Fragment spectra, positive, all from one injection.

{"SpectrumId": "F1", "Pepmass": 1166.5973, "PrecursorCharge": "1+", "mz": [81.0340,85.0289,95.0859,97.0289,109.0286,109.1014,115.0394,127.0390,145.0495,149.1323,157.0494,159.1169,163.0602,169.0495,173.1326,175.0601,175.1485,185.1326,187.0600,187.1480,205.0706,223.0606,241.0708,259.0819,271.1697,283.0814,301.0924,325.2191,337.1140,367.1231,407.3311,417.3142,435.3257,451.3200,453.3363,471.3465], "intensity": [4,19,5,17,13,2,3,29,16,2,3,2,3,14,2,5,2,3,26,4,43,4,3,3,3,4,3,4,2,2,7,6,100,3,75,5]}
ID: Likely formula C55H88O25 ([M+NH4]+, ion C55H92NO25+). (p = 0.93). Eluted at 304 s.
Peak formulas, by exact mass: 85.0289: C4H5O2+; 95.0859: C7H11+; 97.0289: C5H5O2+; 109.0286: C6H5O2+; 145.0495: C6H9O4+; 169.0495: C8H9O4+; 175.0601: C7H11O5+; 187.0600: C8H11O5+; 187.1480: C14H19+; 205.0706: C8H13O6+; 407.3311: C29H43O+; 417.3142: C30H41O+; 435.3257: C30H43O2+; 453.3363: C30H45O3+; 471.3465: C30H47O4+

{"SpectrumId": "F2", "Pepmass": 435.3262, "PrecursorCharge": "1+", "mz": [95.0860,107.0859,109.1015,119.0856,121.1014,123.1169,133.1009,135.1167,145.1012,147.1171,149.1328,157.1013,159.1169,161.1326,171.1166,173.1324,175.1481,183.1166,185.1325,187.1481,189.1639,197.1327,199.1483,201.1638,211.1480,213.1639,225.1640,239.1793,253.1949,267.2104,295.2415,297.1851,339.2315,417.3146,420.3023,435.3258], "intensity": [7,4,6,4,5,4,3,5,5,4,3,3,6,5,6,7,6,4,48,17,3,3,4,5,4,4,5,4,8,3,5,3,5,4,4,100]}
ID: The ion is C30H43O2+. (p = 1.00). Eluted at 309 s.
Peak formulas, by exact mass: 95.0860: C7H11+; 107.0859: C8H11+; 109.1015: C8H13+; 119.0856: C9H11+; 121.1014: C9H13+; 123.1169: C9H15+; 133.1009: C10H13+; 135.1167: C10H15+; 145.1012: C11H13+; 147.1171: C11H15+; 149.1328: C11H17+; 157.1013: C12H13+; 159.1169: C12H15+; 161.1326: C12H17+; 171.1166: C13H15+; 173.1324: C13H17+; 175.1481: C13H19+; 183.1166: C14H15+; 185.1325: C14H17+; 187.1481: C14H19+; 189.1639: C14H21+; 197.1327: C15H17+; 199.1483: C15H19+; 201.1638: C15H21+; 211.1480: C16H19+; 213.1639: C16H21+; 225.1640: C17H21+; 239.1793: C18H23+ (C12H20O2 lost); 253.1949: C19H25+ (C11H18O2 lost); 267.2104: C20H27+ (C10H16O2 lost); 295.2415: C22H31+ (C8H12O2 lost); 297.1851: C20H25O2+ (C10H18 lost); 339.2315: C23H31O2+ (C7H12 lost); 417.3146: C30H41O+ (H2O lost); 435.3258: precursor

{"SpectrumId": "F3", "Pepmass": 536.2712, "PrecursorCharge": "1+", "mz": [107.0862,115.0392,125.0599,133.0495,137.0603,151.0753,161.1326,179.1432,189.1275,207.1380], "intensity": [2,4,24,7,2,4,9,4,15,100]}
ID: Likely formula C24H38O12 ([M+NH4]+, ion C24H42NO12+). Class: Fatty Acyls. (p = 0.99). Eluted at 305 s.
Peak formulas, by exact mass: 115.0392: C5H7O3+; 125.0599: C7H9O2+; 133.0495: C5H9O4+; 151.0753: C9H11O2+; 161.1326: C12H17+; 189.1275: C13H17O+; 207.1380: C13H19O2+

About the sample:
Organism: Ananas comosus
MS platform: Orbitrap Fusion
Sample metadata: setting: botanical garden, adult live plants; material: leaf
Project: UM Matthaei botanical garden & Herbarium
Tags: Plant peptides
